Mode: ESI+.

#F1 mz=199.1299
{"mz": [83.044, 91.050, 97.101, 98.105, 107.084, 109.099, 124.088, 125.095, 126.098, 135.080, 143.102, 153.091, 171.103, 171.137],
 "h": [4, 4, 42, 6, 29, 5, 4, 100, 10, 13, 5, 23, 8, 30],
 "annotation": ["", "", "C7H13+", "", "", "", "", "C8H13O+", "", "C9H11O+", "", "C9H13O2+", "C9H15O3+", "C10H19O2+"]}
Call: Composition C11H19O3+; not identified further. Confidence 1.00. tR 262 s.

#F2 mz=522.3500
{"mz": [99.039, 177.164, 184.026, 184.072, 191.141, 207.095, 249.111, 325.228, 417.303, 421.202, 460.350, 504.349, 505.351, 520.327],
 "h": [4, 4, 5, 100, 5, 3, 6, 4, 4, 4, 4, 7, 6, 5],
 "annotation": ["", "", "", "C5H15NO4P+", "", "", "C14H17O4+", "", "", "", "", "C26H51NO6P+", "", ""]}
Call: Lipid: LPC 18:1 (C26H52NO7P, [M+H]+). Double-bond position and branching are not determined. tR 359 s.

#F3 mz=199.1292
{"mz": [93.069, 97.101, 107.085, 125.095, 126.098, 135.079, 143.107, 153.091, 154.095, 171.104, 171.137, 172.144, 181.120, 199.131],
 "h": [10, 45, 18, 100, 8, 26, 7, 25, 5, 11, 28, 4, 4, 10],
 "annotation": ["C7H9+", "C7H13+", "C8H11+", "C8H13O+", "", "C9H11O+", "C8H15O2+", "C9H13O2+", "", "C9H15O3+", "C10H19O2+", "", "", "C11H19O3+ (precursor)"]}
Call: Composition C11H19O3+; not identified further. Confidence 1.00. tR 264 s.

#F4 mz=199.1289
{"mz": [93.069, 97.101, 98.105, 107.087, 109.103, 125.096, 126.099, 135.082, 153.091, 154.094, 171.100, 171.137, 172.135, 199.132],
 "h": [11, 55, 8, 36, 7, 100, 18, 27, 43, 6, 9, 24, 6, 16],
 "annotation": ["C7H9+", "C7H13+", "", "C8H11+", "", "C8H13O+", "", "C9H11O+", "C9H13O2+", "", "", "C10H19O2+", "", "C11H19O3+ (precursor)"]}
Call: Composition C11H19O3+; not identified further. Confidence 1.00. tR 263 s.

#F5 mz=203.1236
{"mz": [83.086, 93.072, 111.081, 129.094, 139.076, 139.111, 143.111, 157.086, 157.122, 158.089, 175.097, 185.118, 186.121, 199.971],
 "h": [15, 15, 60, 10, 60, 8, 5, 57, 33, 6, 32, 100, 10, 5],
 "annotation": ["C6H11+", "", "C7H11O+", "", "C8H11O2+", "C9H15O+", "", "C8H13O3+", "C9H17O2+", "", "C8H15O4+", "C10H17O3+", "", ""]}
Call: Likely formula C10H18O4 ([M+H]+, ion C10H19O4+). Confidence 0.93. tR 239 s.

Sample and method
Species: Mus musculus
Mass spectrometer: maXis
Preparation in this study: Mouse samples and SA113 culture extracts (EtOAc/CHCl3 or MeOH) analysed by LC-MS on a maXis qTOF instrument.
Sample: group: G2
Title: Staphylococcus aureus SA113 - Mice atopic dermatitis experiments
